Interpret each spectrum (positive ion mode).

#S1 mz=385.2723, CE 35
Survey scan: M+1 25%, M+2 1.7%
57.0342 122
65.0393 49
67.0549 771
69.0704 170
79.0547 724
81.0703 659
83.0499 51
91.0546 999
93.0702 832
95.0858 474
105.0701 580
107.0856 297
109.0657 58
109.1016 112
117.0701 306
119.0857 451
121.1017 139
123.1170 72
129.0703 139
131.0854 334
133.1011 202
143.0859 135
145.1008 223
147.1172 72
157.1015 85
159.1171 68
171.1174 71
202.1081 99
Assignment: Ion formula C25H37O3+; adduct and structure open. Observed at 1.5 min.
Peaks: 171.1174 C13H15+; 159.1171 C12H15+; 157.1015 C12H13+; 147.1172 C11H15+; 145.1008 C11H13+; 143.0859 C11H11+; 133.1011 C10H13+; 131.0854 C10H11+; 129.0703 C10H9+; 123.1170 C9H15+; 121.1017 C9H13+; 119.0857 C9H11+; 117.0701 C9H9+; 109.1016 C8H13+; 109.0657 C7H9O+; 107.0856 C8H11+; 105.0701 C8H9+; 95.0858 C7H11+; 93.0702 C7H9+; 91.0546 C7H7+; 83.0499 C5H7O+; 81.0703 C6H9+; 79.0547 C6H7+; 69.0704 C5H9+; 67.0549 C5H7+; 65.0393 C5H5+; 57.0342 C3H5O+

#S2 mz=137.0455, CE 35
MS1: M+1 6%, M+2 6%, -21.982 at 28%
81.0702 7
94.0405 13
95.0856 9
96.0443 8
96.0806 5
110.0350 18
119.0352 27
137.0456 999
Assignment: Likely formula C5H4N4O ([M+H]+, ion C5H5N4O+). Likely class: Imidazopyrimidines. Observed at 3.9 min.
Peaks: 137.0456 C5H5N4O+ precursor; 119.0352 C5H3N4+ (H2O lost); 110.0350 C4H4N3O+ (HCN lost); 94.0405 C4H4N3+ (HNCO lost)
Chance of each structure for C5H4N4O [M+H]+: 0.43 Hypoxanthine, Oc1ncnc2nc[nH]c12; 0.07 Allopurinol, Oc1ncnc2n[nH]cc12; 0.50 not listed

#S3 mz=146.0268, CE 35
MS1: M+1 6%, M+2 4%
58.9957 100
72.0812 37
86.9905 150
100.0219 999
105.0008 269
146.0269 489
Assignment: Ion formula C5H8NO2S+; adduct and structure open. Likely class: Carboxylic acids and derivatives. Observed at 2.3 min.
Peaks: 146.0269 C5H8NO2S+ precursor; 105.0008 C3H5O2S+ (C2H3N lost); 100.0219 C4H6NS+ (CH2O2 lost); 86.9905 C3H3OS+ (C2H5NO lost); 58.9957 C2H3S+ (C3H5NO2 lost)

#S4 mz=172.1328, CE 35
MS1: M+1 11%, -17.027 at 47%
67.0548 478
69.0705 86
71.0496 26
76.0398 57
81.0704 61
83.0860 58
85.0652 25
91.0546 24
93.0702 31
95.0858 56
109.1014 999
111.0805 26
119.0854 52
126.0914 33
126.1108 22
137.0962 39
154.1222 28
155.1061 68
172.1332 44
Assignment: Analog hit: FA 9:2 | [M+H]+ | delta +17.0265 | +H3N. 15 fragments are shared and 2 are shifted. Ion formula C9H18NO2+. Likely change: ammonia added, most simply the ammonium adduct of the same compound. The link is tentative. Observed at 2.0 min.
Peaks: 172.1332 C9H18NO2+ precursor; 155.1061 C9H15O2+ (NH3 lost); 154.1222 C9H16NO+ (H2O lost); 137.0962 C9H13O+ (H2O + NH3 lost); 126.0914 C7H12NO+ (C2H6O lost); 119.0854 C9H11+ (2 H2O + NH3 lost); 111.0805 C7H11O+ (C2H7NO lost); 109.1014 C8H13+ (CH5NO2 lost); 95.0858 C7H11+ (C2H7NO2 lost); 93.0702 C7H9+ (C2H9NO2 lost); 91.0546 C7H7+ (C2H11NO2 lost); 85.0652 C5H9O+ (C4H9NO lost); 83.0860 C6H11+ (C3H7NO2 lost); 81.0704 C6H9+ (C3H9NO2 lost); 71.0496 C4H7O+ (C5H11NO lost); 69.0705 C5H9+ (C4H9NO2 lost); 67.0548 C5H7+ (C4H11NO2 lost)

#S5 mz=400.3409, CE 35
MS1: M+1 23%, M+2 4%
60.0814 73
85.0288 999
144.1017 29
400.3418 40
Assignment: Ion formula C23H46NO4+; adduct and structure open. Likely class: Fatty Acyls. Observed at 1.9 min.
Peaks: 400.3418 C23H46NO4+ precursor; 85.0288 C4H5O2+; 60.0814 C3H10N+

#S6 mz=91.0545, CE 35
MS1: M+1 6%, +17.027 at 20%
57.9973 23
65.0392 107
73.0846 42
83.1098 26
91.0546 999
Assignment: Ion formula C7H7+; adduct and structure open. May be an in-source fragment. Observed at 0.7 min.
Peaks: 91.0546 C7H7+ precursor; 65.0392 C5H5+ (C2H2 lost)

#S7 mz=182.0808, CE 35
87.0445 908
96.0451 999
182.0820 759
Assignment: Ion formula C9H12NO3+; adduct and structure open. Observed at 4.2 min.
Peaks: 182.0820 C9H12NO3+ precursor; 96.0451 C5H6NO+ (C4H6O2 lost); 87.0445 C4H7O2+ (C5H5NO lost)
Chance of each structure for C9H11NO3 [M+H]+: 0.37 4-(4-oxo-1-pyridinyl)butanoic acid, O=C(O)CCCn1ccc(=O)cc1; 0.03 O=C([O-])CCC[n+]1cccc(O)c1 (in silico); 0.60 not listed

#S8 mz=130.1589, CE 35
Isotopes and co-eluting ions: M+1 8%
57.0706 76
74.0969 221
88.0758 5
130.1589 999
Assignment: Ion formula C8H20N+; adduct and structure open. Likely class: Organonitrogen compounds. Observed at 0.1 min.
Peaks: 130.1589 C8H20N+ precursor; 74.0969 C4H12N+ (C4H8 lost); 57.0706 C4H9+ (C4H11N lost)

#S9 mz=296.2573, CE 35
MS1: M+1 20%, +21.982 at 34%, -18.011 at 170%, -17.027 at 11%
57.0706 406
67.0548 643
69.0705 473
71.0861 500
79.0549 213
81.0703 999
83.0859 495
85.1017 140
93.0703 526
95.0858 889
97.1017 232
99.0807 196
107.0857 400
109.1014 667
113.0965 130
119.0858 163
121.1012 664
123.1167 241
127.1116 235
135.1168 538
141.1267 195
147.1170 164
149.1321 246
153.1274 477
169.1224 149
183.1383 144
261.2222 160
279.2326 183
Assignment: Ion formula C18H34NO2+; adduct and structure open. Observed at 1.9 min.
Peaks: 279.2326 C18H31O2+ (NH3 lost); 261.2222 C18H29O+ (H2O + NH3 lost); 183.1383 C11H19O2+ (C7H15N lost); 169.1224 C10H17O2+ (C8H17N lost); 153.1274 C10H17O+ (C8H17NO lost); 149.1321 C11H17+ (C7H17NO2 lost); 147.1170 C11H15+ (C7H19NO2 lost); 141.1267 C9H17O+ (C9H17NO lost); 135.1168 C10H15+ (C8H19NO2 lost); 127.1116 C8H15O+ (C10H19NO lost); 123.1167 C9H15+ (C9H19NO2 lost); 121.1012 C9H13+ (C9H21NO2 lost); 119.0858 C9H11+ (C9H23NO2 lost); 113.0965 C7H13O+ (C11H21NO lost); 109.1014 C8H13+ (C10H21NO2 lost); 107.0857 C8H11+ (C10H23NO2 lost); 99.0807 C6H11O+ (C12H23NO lost); 97.1017 C7H13+ (C11H21NO2 lost); 95.0858 C7H11+; 93.0703 C7H9+; 85.1017 C6H13+; 83.0859 C6H11+; 81.0703 C6H9+; 79.0549 C6H7+; 71.0861 C5H11+; 69.0705 C5H9+; 67.0548 C5H7+; 57.0706 C4H9+

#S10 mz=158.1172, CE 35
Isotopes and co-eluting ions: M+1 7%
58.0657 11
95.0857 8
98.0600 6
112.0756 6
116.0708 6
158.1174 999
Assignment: Ion formula C8H16NO2+; adduct and structure open. Observed at 3.6 min.
Peaks: 158.1174 C8H16NO2+ precursor; 116.0708 C5H10NO2+ (C3H6 lost); 112.0756 C6H10NO+ (C2H6O lost); 98.0600 C5H8NO+ (C3H8O lost); 95.0857 C7H11+ (CH5NO2 lost); 58.0657 C3H8N+ (C5H8O2 lost)

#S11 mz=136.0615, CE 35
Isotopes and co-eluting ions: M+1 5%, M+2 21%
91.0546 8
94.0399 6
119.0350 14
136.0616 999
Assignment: Ion formula C5H6N5+; adduct and structure open. Likely class: Imidazopyrimidines. Observed at 3.8 min.
Peaks: 136.0616 C5H6N5+ precursor; 119.0350 C5H3N4+ (NH3 lost); 94.0399 C4H4N3+ (CH2N2 lost)

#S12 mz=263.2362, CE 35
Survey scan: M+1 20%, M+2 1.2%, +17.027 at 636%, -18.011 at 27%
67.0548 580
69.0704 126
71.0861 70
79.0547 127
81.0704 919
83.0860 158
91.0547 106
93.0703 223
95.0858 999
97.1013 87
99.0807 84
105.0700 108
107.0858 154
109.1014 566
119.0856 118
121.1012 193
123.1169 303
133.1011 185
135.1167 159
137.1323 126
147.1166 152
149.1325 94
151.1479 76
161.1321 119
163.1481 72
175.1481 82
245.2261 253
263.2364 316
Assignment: Ion formula C18H31O+; adduct and structure open. Likely class: Fatty Acyls. Observed at 1.8 min.
Peaks: 263.2364 C18H31O+ precursor; 245.2261 C18H29+ (H2O lost); 175.1481 C13H19+ (C5H12O lost); 163.1481 C12H19+ (C6H12O lost); 161.1321 C12H17+ (C6H14O lost); 151.1479 C11H19+ (C7H12O lost); 149.1325 C11H17+ (C7H14O lost); 147.1166 C11H15+ (C7H16O lost); 137.1323 C10H17+ (C8H14O lost); 135.1167 C10H15+ (C8H16O lost); 133.1011 C10H13+ (C8H18O lost); 123.1169 C9H15+ (C9H16O lost); 121.1012 C9H13+ (C9H18O lost); 119.0856 C9H11+ (C9H20O lost); 109.1014 C8H13+ (C10H18O lost); 107.0858 C8H11+ (C10H20O lost); 105.0700 C8H9+ (C10H22O lost); 99.0807 C6H11O+ (C12H20 lost); 97.1013 C7H13+ (C11H18O lost); 95.0858 C7H11+ (C11H20O lost); 93.0703 C7H9+ (C11H22O lost); 91.0547 C7H7+ (C11H24O lost); 83.0860 C6H11+ (C12H20O lost); 81.0704 C6H9+ (C12H22O lost); 79.0547 C6H7+ (C12H24O lost); 71.0861 C5H11+ (C13H20O lost); 69.0704 C5H9+ (C13H22O lost); 67.0548 C5H7+ (C13H24O lost)

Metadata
Organism or sample type: Mus musculus
Mass spectrometer: Thermo Q Exactive Orbitrap
Genotype: Akita (diabetic dam)
Material: placenta
Method: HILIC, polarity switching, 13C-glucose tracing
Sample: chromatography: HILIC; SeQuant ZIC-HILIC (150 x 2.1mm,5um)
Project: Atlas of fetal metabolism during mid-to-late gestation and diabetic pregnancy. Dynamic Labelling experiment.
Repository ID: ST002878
